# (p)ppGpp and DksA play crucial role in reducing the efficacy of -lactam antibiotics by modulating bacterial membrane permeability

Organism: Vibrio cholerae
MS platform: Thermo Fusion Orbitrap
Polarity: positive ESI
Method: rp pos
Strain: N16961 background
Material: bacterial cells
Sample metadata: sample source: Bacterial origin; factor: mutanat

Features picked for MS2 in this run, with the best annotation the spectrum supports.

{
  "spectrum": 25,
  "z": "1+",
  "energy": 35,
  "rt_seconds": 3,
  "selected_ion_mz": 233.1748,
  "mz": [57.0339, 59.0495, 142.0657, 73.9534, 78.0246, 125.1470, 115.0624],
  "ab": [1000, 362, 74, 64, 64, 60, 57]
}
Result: The ion is C12H25O4+. (p = 0.91).
Candidates, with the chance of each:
  CC=COCC(C)OCC(C)OCC(C)O as [M+H]+, p=6%
  Tetrapropylene glycol, CC(O)COC(C)COC(C)COC(C)CO as [M+H-H2O]+, p=6%
  3-[3-(3-prop-2-enoxypropoxy)propoxy]propan-1-ol, C=CCOCCCOCCCOCCCO as [M+H]+, p=5%
  CC=COC(C)COCC(C)OCC(C)O as [M+H]+ (in silico), p=4%
  something else, p=79%

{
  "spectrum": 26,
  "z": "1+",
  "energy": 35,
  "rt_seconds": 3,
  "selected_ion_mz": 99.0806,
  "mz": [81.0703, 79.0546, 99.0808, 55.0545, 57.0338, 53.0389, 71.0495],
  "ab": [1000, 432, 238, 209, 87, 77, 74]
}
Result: Likely formula C6H10O ([M+H]+, ion C6H11O+). (p = 0.79).
Candidates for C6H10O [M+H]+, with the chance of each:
  Cyclohexanone, O=C1CCCCC1, p=22%
  3-methylcyclopentanone, CC1CCC(=O)C1, p=8%
  4-hexen-3-one, CC=CC(=O)CC, p=7%
  something else, p=63%

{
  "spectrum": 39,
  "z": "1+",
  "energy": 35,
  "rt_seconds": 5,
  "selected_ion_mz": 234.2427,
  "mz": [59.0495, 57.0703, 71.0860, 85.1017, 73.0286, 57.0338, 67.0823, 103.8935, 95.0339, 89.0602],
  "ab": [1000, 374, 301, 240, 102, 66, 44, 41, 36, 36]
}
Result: Likely formula C13H28O2 ([M+NH4]+, ion C13H32NO2+). Likely class: Organooxygen compounds. (p = 0.92)

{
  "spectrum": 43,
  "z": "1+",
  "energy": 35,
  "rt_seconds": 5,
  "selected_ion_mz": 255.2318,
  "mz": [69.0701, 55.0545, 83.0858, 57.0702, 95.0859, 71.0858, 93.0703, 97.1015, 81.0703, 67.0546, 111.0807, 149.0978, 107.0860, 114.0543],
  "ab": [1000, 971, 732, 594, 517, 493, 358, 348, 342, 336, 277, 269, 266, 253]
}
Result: The ion is C16H31O2+. Likely class: Fatty Acyls. (p = 1.00)

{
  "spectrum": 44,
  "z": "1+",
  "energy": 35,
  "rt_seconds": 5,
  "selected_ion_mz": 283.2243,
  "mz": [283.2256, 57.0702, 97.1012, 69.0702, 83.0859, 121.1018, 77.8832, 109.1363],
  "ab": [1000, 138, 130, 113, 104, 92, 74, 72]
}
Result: Likely formula C15H32O3 ([M+Na]+, ion C15H32NaO3+). Likely class: Organooxygen compounds. This ion alone may not settle the call. (p = 0.90)

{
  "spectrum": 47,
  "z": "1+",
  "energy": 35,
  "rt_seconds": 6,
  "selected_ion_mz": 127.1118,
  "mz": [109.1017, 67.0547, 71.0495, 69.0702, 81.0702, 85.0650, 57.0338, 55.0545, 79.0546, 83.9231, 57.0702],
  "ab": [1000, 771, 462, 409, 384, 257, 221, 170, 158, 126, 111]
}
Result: Likely formula C8H14O ([M+H]+, ion C8H15O+). (p = 0.84)

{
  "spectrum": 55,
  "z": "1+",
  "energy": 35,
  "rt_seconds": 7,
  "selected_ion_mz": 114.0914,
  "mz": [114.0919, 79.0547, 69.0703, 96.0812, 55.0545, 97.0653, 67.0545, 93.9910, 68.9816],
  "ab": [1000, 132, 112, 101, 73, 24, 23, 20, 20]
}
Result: The ion is C6H12NO+. (p = 1.00)

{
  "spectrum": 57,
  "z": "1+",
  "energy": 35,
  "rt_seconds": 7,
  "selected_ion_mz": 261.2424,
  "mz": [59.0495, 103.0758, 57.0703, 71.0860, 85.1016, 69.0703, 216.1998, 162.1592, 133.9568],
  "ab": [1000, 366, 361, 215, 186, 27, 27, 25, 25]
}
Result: Likely formula C15H32O3 ([M+H]+, ion C15H33O3+). Likely class: Organooxygen compounds. (p = 0.97).
Candidates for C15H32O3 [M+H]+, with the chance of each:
  1-[2-(2-methoxyethoxy)ethoxy]decane, CCCCCCCCCCOCCOCCOC, p=45%
  something else, p=55%
